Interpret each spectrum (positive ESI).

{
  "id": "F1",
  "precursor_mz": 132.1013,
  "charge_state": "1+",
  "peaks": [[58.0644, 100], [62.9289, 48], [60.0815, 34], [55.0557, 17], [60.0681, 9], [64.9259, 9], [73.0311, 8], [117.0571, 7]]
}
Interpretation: Composition C6H14NO2+; not identified further. Estimated probability 1.00. Retention time: 340 s.
Chance of each structure: Beta-alanine betaine, C[N+](C)(C)CCC(=O)[O-] as [M]+, p=26%; Alanine betaine, CC(C(=O)[O-])[N+](C)(C)C as [M+H]+, p=6%; (3-hydroxy-2-oxopropyl)-trimethylazanium, C[N+](C)(C)CC(=O)CO as [M]+, p=6%; (2-methoxy-2-oxoethyl)-trimethylazanium, COC(=O)C[N+](C)(C)C as [M]+, p=4%; other, p=58%
Fragment ions: m/z 58.0644 C3H8N+ (loss of C3H6O2); m/z 60.0815 C3H10N+ (loss of C3H4O2)

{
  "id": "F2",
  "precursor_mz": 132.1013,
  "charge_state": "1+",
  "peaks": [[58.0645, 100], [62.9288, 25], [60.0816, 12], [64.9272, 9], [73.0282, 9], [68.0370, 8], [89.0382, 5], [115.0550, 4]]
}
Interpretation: Composition C6H14NO2+; not identified further. Estimated probability 1.00. Retention time: 335 s.
Chance of each structure: Beta-alanine betaine, C[N+](C)(C)CCC(=O)[O-] as [M]+, p=26%; Alanine betaine, CC(C(=O)[O-])[N+](C)(C)C as [M+H]+, p=6%; (3-hydroxy-2-oxopropyl)-trimethylazanium, C[N+](C)(C)CC(=O)CO as [M]+, p=6%; (2-methoxy-2-oxoethyl)-trimethylazanium, COC(=O)C[N+](C)(C)C as [M]+, p=4%; other, p=58%
Fragment ions: m/z 58.0645 C3H8N+ (loss of C3H6O2); m/z 60.0816 C3H10N+ (loss of C3H4O2); m/z 73.0282 C3H5O2+ (loss of C3H9N)

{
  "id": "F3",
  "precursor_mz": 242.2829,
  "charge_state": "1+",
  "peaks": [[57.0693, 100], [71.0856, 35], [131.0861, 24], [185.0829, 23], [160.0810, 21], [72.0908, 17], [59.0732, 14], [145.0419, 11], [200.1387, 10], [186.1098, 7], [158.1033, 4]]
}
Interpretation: Composition C16H36N+; not identified further. Estimated probability 0.99. Retention time: 354 s.
Fragment ions: m/z 57.0693 C4H9+ (loss of C12H27N); m/z 71.0856 C5H11+ (loss of C11H25N)

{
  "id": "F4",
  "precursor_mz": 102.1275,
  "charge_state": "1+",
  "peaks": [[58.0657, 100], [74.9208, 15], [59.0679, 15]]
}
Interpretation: Ion C6H16N+, likely [M+H]+ of C6H15N; structure open. Estimated probability 0.97. Retention time: 331 s.
Chance of each structure for C6H15N [M+H]+: Triethylamine, CCN(CC)CC, p=35%; 1,3-Dimethylbutylamine, CC(C)CC(C)N, p=5%; Dipropylamine, CCCNCCC, p=5%; hexylamine, CCCCCCN, p=4%; other, p=51%
Fragment ions: m/z 58.0657 C3H8N+ (loss of C3H8)

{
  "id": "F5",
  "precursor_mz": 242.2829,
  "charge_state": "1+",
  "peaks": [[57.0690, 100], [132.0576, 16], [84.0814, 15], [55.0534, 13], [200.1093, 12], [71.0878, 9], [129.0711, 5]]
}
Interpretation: Composition C16H36N+; not identified further. Estimated probability 1.00. Retention time: 347 s.
Fragment ions: m/z 55.0534 C4H7+ (loss of C12H29N); m/z 57.0690 C4H9+ (loss of C12H27N)

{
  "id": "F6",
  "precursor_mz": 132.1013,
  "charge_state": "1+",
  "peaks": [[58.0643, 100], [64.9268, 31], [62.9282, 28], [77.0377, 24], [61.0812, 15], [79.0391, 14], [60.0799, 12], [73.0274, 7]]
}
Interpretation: Composition C6H14NO2+; not identified further. Estimated probability 1.00. Retention time: 339 s.
Chance of each structure: Beta-alanine betaine, C[N+](C)(C)CCC(=O)[O-] as [M]+, p=26%; Alanine betaine, CC(C(=O)[O-])[N+](C)(C)C as [M+H]+, p=6%; (3-hydroxy-2-oxopropyl)-trimethylazanium, C[N+](C)(C)CC(=O)CO as [M]+, p=6%; (2-methoxy-2-oxoethyl)-trimethylazanium, COC(=O)C[N+](C)(C)C as [M]+, p=4%; other, p=58%
Fragment ions: m/z 58.0643 C3H8N+ (loss of C3H6O2); m/z 60.0799 C3H10N+ (loss of C3H4O2); m/z 73.0274 C3H5O2+ (loss of C3H9N)

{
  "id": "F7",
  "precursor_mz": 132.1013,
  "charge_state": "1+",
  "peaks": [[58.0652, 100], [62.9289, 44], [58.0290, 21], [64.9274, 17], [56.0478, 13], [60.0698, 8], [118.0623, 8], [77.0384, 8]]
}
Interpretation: Composition C6H14NO2+; not identified further. Estimated probability 1.00. Retention time: 340 s.
Chance of each structure: Beta-alanine betaine, C[N+](C)(C)CCC(=O)[O-] as [M]+, p=26%; Alanine betaine, CC(C(=O)[O-])[N+](C)(C)C as [M+H]+, p=6%; (3-hydroxy-2-oxopropyl)-trimethylazanium, C[N+](C)(C)CC(=O)CO as [M]+, p=6%; (2-methoxy-2-oxoethyl)-trimethylazanium, COC(=O)C[N+](C)(C)C as [M]+, p=4%; other, p=58%
Fragment ions: m/z 58.0290 C2H4NO+ (loss of C4H10O); m/z 58.0652 C3H8N+ (loss of C3H6O2)

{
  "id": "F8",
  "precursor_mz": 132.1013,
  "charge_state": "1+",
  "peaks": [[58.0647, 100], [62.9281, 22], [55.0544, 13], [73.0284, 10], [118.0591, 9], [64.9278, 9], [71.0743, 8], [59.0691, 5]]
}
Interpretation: Composition C6H14NO2+; not identified further. Estimated probability 1.00. Retention time: 336 s.
Chance of each structure: Beta-alanine betaine, C[N+](C)(C)CCC(=O)[O-] as [M]+, p=26%; Alanine betaine, CC(C(=O)[O-])[N+](C)(C)C as [M+H]+, p=6%; (3-hydroxy-2-oxopropyl)-trimethylazanium, C[N+](C)(C)CC(=O)CO as [M]+, p=6%; (2-methoxy-2-oxoethyl)-trimethylazanium, COC(=O)C[N+](C)(C)C as [M]+, p=4%; other, p=58%
Fragment ions: m/z 55.0544 C4H7+ (loss of C2H7NO2); m/z 58.0647 C3H8N+ (loss of C3H6O2); m/z 73.0284 C3H5O2+ (loss of C3H9N)

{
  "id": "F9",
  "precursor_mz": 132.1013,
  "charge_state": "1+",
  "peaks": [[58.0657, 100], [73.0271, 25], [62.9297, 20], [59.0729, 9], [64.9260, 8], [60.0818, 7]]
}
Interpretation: Composition C6H14NO2+; not identified further. Estimated probability 1.00. Retention time: 349 s.
Chance of each structure: Beta-alanine betaine, C[N+](C)(C)CCC(=O)[O-] as [M]+, p=26%; Alanine betaine, CC(C(=O)[O-])[N+](C)(C)C as [M+H]+, p=6%; (3-hydroxy-2-oxopropyl)-trimethylazanium, C[N+](C)(C)CC(=O)CO as [M]+, p=6%; (2-methoxy-2-oxoethyl)-trimethylazanium, COC(=O)C[N+](C)(C)C as [M]+, p=4%; other, p=58%
Fragment ions: m/z 58.0657 C3H8N+ (loss of C3H6O2); m/z 60.0818 C3H10N+ (loss of C3H4O2); m/z 73.0271 C3H5O2+ (loss of C3H9N)

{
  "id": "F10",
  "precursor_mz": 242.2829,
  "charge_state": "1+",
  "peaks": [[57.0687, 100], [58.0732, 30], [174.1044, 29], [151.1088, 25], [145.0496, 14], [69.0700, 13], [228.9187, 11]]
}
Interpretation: Composition C16H36N+; not identified further. Estimated probability 1.00. Retention time: 351 s.
Fragment ions: m/z 57.0687 C4H9+ (loss of C12H27N); m/z 69.0700 C5H9+ (loss of C11H27N)

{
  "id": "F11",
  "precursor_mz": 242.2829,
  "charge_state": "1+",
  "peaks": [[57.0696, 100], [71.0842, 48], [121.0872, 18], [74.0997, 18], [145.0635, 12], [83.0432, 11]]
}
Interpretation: Composition C16H36N+; not identified further. Estimated probability 1.00. Retention time: 351 s.
Fragment ions: m/z 57.0696 C4H9+ (loss of C12H27N); m/z 71.0842 C5H11+ (loss of C11H25N)

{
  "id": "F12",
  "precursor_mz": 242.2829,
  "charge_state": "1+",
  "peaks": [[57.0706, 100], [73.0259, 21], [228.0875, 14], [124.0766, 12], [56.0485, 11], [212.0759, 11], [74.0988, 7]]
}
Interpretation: Composition C16H36N+; not identified further. Estimated probability 1.00. Retention time: 352 s.
Fragment ions: m/z 57.0706 C4H9+ (loss of C12H27N)

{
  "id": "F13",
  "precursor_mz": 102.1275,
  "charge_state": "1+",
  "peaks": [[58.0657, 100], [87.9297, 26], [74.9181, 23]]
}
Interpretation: Ion C6H16N+, likely [M+H]+ of C6H15N; structure open. Estimated probability 0.96. Retention time: 367 s.
Chance of each structure for C6H15N [M+H]+: Triethylamine, CCN(CC)CC, p=38%; 1,3-Dimethylbutylamine, CC(C)CC(C)N, p=11%; Dipropylamine, CCCNCCC, p=10%; N,N-dimethylbutylamine, CCCCN(C)C, p=6%; other, p=35%
Fragment ions: m/z 58.0657 C3H8N+ (loss of C3H8)

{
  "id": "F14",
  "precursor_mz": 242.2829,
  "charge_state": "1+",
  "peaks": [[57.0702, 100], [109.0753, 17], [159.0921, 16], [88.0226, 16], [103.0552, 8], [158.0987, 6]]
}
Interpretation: Composition C16H36N+; not identified further. Class: Organonitrogen compounds. Estimated probability 1.00. Retention time: 355 s.
Fragment ions: m/z 57.0702 C4H9+ (loss of C12H27N)

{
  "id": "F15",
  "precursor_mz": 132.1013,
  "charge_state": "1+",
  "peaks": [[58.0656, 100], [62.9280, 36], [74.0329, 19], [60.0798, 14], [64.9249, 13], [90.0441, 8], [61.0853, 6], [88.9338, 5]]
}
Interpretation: Composition C6H14NO2+; not identified further. Estimated probability 1.00. Retention time: 337 s.
Chance of each structure: Beta-alanine betaine, C[N+](C)(C)CCC(=O)[O-] as [M]+, p=26%; Alanine betaine, CC(C(=O)[O-])[N+](C)(C)C as [M+H]+, p=6%; (3-hydroxy-2-oxopropyl)-trimethylazanium, C[N+](C)(C)CC(=O)CO as [M]+, p=6%; (2-methoxy-2-oxoethyl)-trimethylazanium, COC(=O)C[N+](C)(C)C as [M]+, p=4%; other, p=58%
Fragment ions: m/z 58.0656 C3H8N+ (loss of C3H6O2); m/z 60.0798 C3H10N+ (loss of C3H4O2)

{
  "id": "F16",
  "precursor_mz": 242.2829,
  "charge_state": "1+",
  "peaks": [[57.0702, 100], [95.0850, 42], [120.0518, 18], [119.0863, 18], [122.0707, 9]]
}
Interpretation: Composition C16H36N+; not identified further. Estimated probability 1.00. Retention time: 343 s.
Fragment ions: m/z 57.0702 C4H9+ (loss of C12H27N)

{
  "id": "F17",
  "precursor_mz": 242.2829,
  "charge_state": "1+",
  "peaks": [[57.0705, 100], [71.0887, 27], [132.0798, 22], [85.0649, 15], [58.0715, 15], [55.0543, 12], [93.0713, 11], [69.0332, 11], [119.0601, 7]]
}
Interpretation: Composition C16H36N+; not identified further. Estimated probability 1.00. Retention time: 344 s.
Fragment ions: m/z 55.0543 C4H7+ (loss of C12H29N); m/z 57.0705 C4H9+ (loss of C12H27N)

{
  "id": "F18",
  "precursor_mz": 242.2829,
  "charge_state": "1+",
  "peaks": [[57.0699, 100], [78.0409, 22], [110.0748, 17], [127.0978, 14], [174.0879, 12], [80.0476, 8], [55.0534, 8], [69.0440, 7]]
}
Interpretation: Composition C16H36N+; not identified further. Estimated probability 1.00. Retention time: 339 s.
Fragment ions: m/z 55.0534 C4H7+ (loss of C12H29N); m/z 57.0699 C4H9+ (loss of C12H27N)

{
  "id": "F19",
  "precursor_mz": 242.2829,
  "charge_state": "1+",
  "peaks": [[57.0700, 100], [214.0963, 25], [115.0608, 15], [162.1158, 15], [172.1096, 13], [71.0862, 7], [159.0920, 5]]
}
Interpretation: Composition C16H36N+; not identified further. Estimated probability 1.00. Retention time: 341 s.
Fragment ions: m/z 57.0700 C4H9+ (loss of C12H27N); m/z 71.0862 C5H11+ (loss of C11H25N)

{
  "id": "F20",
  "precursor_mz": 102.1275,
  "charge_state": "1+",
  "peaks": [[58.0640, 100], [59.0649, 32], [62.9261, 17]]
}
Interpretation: Ion C6H16N+, likely [M+H]+ of C6H15N; structure open. Estimated probability 0.95. Retention time: 330 s.
Chance of each structure for C6H15N [M+H]+: Triethylamine, CCN(CC)CC, p=38%; 1,3-Dimethylbutylamine, CC(C)CC(C)N, p=12%; Dipropylamine, CCCNCCC, p=9%; other, p=41%
Fragment ions: m/z 58.0640 C3H8N+ (loss of C3H8)

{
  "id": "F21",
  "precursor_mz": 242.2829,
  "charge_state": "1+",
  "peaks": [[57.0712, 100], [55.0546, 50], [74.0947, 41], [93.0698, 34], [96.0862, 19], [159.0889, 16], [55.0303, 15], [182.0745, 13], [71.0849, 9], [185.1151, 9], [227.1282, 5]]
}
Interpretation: Composition C16H36N+; not identified further. Estimated probability 0.99. Retention time: 336 s.
Fragment ions: m/z 55.0546 C4H7+ (loss of C12H29N); m/z 57.0712 C4H9+ (loss of C12H27N); m/z 71.0849 C5H11+ (loss of C11H25N)

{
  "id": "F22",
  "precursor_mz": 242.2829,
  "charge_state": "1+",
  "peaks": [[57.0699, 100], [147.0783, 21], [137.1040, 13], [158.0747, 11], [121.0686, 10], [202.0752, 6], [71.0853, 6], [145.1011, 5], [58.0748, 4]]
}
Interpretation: Composition C16H36N+; not identified further. Class: Organonitrogen compounds. Estimated probability 1.00. Retention time: 341 s.
Fragment ions: m/z 57.0699 C4H9+ (loss of C12H27N); m/z 71.0853 C5H11+ (loss of C11H25N)

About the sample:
Organism listed for the study: Marine sponges, algae and tunicates
Study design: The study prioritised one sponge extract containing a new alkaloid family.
Extract: n-BuOH partition of EtOH extract
Method: UPLC-QTOF MS/MS, Agilent 6545
Material: marine sponge n-BuOH extract
Title: Marine Specimens Lab
Accession: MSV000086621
